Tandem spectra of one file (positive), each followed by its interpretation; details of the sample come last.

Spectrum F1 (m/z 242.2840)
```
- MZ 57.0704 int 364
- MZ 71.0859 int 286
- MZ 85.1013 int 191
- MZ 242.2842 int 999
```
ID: The ion is C16H36N+. (p = 1.00). Eluted at 5.4 min.
Fragment ions: 57.0704 = C4H9+; 71.0859 = C5H11+; 85.1013 = C6H13+; 242.2842 = precursor

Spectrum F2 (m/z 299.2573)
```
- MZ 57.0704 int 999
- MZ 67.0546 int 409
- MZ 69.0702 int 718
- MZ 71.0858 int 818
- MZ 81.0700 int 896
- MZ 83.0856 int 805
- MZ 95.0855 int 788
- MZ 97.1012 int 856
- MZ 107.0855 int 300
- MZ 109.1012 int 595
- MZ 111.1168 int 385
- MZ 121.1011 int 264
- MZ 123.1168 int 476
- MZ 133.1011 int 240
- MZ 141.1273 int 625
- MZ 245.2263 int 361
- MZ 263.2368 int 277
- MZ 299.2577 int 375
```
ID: The ion is C18H35O3+. Class: Fatty Acyls. (p = 1.00). Eluted at 5.5 min.
Fragment ions: 57.0704 = C4H9+; 67.0546 = C5H7+; 69.0702 = C5H9+; 71.0858 = C5H11+; 81.0700 = C6H9+; 83.0856 = C6H11+; 95.0855 = C7H11+; 97.1012 = C7H13+; 107.0855 = C8H11+; 109.1012 = C8H13+; 111.1168 = C8H15+; 123.1168 = C9H15+; 141.1273 = C9H17O+; 245.2263 = C18H29+ (loss of 3 H2O); 263.2368 = C18H31O+ (loss of 2 H2O); 299.2577 = precursor

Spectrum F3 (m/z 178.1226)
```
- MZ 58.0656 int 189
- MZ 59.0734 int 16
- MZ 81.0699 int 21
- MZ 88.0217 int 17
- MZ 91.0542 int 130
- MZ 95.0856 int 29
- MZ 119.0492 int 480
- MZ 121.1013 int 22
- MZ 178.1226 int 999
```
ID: The ion is C11H16NO+. (p = 1.00). Eluted at 5.5 min.
Fragment ions: 58.0656 = C3H8N+; 81.0699 = C6H9+ (loss of C5H7NO); 91.0542 = C7H7+ (loss of C4H9NO); 95.0856 = C7H11+ (loss of C4H5NO); 119.0492 = C8H7O+ (loss of C3H9N); 178.1226 = precursor
Ranked candidates for C11H16NO [M]+: (3-formylphenyl)methyl-trimethylazanium, C[N+](C)(C)Cc1cccc(C=O)c1 30%; (2-formylphenyl)methyl-trimethylazanium, C[N+](C)(C)Cc1ccccc1C=O 27%; trimethyl(phenacyl)azanium, C[N+](C)(C)CC(=O)c1ccccc1 16%; (4-formylphenyl)methyl-trimethylazanium, C[N+](C)(C)Cc1ccc(C=O)cc1 4%; something else 23%

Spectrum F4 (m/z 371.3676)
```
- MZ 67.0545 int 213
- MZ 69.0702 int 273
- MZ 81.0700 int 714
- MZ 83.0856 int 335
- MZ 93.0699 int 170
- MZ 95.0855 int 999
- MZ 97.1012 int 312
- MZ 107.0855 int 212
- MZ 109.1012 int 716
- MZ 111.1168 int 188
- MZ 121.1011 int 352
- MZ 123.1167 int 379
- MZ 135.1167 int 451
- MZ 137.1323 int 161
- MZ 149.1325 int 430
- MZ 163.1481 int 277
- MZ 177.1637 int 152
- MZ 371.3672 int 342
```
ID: The ion is C27H47+. (p = 1.00). Eluted at 5.5 min.
Fragment ions: 67.0545 = C5H7+; 69.0702 = C5H9+; 81.0700 = C6H9+; 83.0856 = C6H11+; 93.0699 = C7H9+; 95.0855 = C7H11+; 97.1012 = C7H13+; 107.0855 = C8H11+; 109.1012 = C8H13+; 111.1168 = C8H15+; 123.1167 = C9H15+; 135.1167 = C10H15+; 137.1323 = C10H17+; 149.1325 = C11H17+; 163.1481 = C12H19+; 177.1637 = C13H21+; 371.3672 = precursor

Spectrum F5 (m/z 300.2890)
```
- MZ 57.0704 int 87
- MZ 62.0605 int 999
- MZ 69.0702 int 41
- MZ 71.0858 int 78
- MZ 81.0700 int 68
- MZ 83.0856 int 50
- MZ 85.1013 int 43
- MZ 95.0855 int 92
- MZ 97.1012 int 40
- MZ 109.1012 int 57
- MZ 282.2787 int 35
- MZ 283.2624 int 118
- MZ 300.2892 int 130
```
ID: Level 2: Palmitoylethanolamide | C18H37NO2 | [M+H]+ | CCCCCCCCCCCCCCCC(=O)NCCO Branching and double-bond position are not determined by this spectrum. Eluted at 5.5 min.
Fragment ions: 57.0704 = C4H9+; 62.0605 = C2H8NO+; 69.0702 = C5H9+; 71.0858 = C5H11+; 81.0700 = C6H9+; 83.0856 = C6H11+; 85.1013 = C6H13+; 95.0855 = C7H11+; 97.1012 = C7H13+; 109.1012 = C8H13+; 282.2787 = C18H36NO+ (loss of H2O); 283.2624 = C18H35O2+ (loss of NH3); 300.2892 = precursor

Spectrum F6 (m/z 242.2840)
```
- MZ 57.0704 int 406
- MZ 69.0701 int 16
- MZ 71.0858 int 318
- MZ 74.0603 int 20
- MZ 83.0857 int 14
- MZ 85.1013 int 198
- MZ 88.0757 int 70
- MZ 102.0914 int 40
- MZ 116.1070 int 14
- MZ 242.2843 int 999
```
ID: The ion is C16H36N+. Class: Organonitrogen compounds. (p = 1.00). Eluted at 5.5 min.
Fragment ions: 57.0704 = C4H9+; 71.0858 = C5H11+; 85.1013 = C6H13+; 242.2843 = precursor

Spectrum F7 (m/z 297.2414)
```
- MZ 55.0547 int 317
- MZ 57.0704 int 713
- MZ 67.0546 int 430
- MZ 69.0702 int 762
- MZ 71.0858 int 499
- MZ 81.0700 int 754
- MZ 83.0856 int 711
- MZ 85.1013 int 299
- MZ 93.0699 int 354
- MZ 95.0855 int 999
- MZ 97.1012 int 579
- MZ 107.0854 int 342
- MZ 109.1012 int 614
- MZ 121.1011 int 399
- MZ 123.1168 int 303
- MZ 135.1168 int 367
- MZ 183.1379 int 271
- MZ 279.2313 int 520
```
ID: The ion is C18H33O3+. (p = 1.00). Eluted at 5.5 min.
Fragment ions: 55.0547 = C4H7+; 57.0704 = C4H9+; 67.0546 = C5H7+; 69.0702 = C5H9+; 71.0858 = C5H11+; 81.0700 = C6H9+; 83.0856 = C6H11+; 85.1013 = C6H13+; 93.0699 = C7H9+; 95.0855 = C7H11+; 97.1012 = C7H13+; 107.0854 = C8H11+; 109.1012 = C8H13+; 123.1168 = C9H15+; 135.1168 = C10H15+; 183.1379 = C11H19O2+; 279.2313 = C18H31O2+ (loss of H2O)

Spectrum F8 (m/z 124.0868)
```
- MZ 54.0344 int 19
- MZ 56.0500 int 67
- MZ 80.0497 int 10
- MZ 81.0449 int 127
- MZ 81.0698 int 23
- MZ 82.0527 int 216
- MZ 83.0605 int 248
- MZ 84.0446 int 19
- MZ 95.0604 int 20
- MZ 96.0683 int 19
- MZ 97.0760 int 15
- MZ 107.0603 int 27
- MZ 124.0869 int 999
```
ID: The ion is C6H10N3+. (p = 1.00). Eluted at 5.7 min.
Fragment ions: 54.0344 = C3H4N+ (loss of C3H6N2); 56.0500 = C3H6N+ (loss of C3H4N2); 80.0497 = C5H6N+ (loss of CH4N2); 81.0449 = C4H5N2+ (loss of C2H5N); 83.0605 = C4H7N2+ (loss of C2H3N); 95.0604 = C5H7N2+ (loss of CH3N); 97.0760 = C5H9N2+ (loss of HCN); 107.0603 = C6H7N2+ (loss of NH3); 124.0869 = precursor

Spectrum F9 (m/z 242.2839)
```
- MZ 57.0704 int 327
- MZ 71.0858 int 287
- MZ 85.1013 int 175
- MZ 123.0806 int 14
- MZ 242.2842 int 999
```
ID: The ion is C16H36N+. May be an in-source fragment. (p = 1.00). Eluted at 5.7 min.
Fragment ions: 57.0704 = C4H9+; 71.0858 = C5H11+; 85.1013 = C6H13+; 242.2842 = precursor

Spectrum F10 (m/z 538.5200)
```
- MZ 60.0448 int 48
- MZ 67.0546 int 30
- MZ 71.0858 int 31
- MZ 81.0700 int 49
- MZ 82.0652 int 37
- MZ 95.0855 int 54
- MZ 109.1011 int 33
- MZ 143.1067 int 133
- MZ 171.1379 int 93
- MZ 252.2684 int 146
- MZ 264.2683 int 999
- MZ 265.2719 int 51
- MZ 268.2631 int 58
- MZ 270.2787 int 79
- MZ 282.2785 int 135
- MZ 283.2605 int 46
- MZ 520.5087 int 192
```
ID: Lipid: Cer 18:1;O2/16:0 (C34H67NO3, [M+H]+). Eluted at 5.8 min.
Fragment ions: 60.0448 = C2H6NO+; 81.0700 = C6H9+; 95.0855 = C7H11+; 143.1067 = C8H15O2+; 171.1379 = C10H19O2+; 252.2684 = C17H34N+; 264.2683 = C18H34N+; 268.2631 = C17H34NO+; 270.2787 = C17H36NO+; 282.2785 = C18H36NO+; 520.5087 = C34H66NO2+ (loss of H2O)

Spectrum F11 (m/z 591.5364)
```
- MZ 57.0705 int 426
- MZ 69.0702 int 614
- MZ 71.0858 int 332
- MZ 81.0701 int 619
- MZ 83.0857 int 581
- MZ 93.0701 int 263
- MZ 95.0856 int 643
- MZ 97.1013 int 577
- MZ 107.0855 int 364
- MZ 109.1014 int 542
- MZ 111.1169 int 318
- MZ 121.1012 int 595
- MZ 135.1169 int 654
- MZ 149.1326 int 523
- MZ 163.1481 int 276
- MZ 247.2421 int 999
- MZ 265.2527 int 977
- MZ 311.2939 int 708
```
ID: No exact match. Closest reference: DG 34:1 ([M+H-H2O]+ 577.5190), shifted by +14.0157 (+CH2). That gives C38H71O4+. Treat the relationship as a lead only. Eluted at 5.9 min.
Fragment ions: 57.0705 = C4H9+; 69.0702 = C5H9+; 71.0858 = C5H11+; 81.0701 = C6H9+; 83.0857 = C6H11+; 93.0701 = C7H9+; 95.0856 = C7H11+; 97.1013 = C7H13+; 107.0855 = C8H11+; 109.1014 = C8H13+; 111.1169 = C8H15+; 135.1169 = C10H15+; 149.1326 = C11H17+; 163.1481 = C12H19+; 247.2421 = C18H31+; 265.2527 = C18H33O+

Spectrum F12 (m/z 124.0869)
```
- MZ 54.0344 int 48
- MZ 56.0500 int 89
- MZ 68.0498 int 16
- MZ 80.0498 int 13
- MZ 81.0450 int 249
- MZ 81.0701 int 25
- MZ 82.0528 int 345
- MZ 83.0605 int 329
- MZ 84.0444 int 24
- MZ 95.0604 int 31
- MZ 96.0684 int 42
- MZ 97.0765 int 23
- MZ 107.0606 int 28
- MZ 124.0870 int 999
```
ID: The ion is C6H10N3+. (p = 1.00). Eluted at 5.9 min.
Fragment ions: 54.0344 = C3H4N+ (loss of C3H6N2); 56.0500 = C3H6N+ (loss of C3H4N2); 68.0498 = C4H6N+ (loss of C2H4N2); 81.0450 = C4H5N2+ (loss of C2H5N); 83.0605 = C4H7N2+ (loss of C2H3N); 95.0604 = C5H7N2+ (loss of CH3N); 97.0765 = C5H9N2+ (loss of HCN); 107.0606 = C6H7N2+ (loss of NH3); 124.0870 = precursor

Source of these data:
Sample origin: Homo sapiens
Instrument: Q Exactive
Study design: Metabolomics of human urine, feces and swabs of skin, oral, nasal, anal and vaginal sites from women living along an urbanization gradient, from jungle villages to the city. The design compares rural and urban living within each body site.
Extract: ethanol-water (9:1)
Method: C18 positive ESI, Q Exactive
Clinical group: healthy
Material: anal region
Data set: Amerindians UrbanizationGradient
Keywords: feces, urine, skin, urban
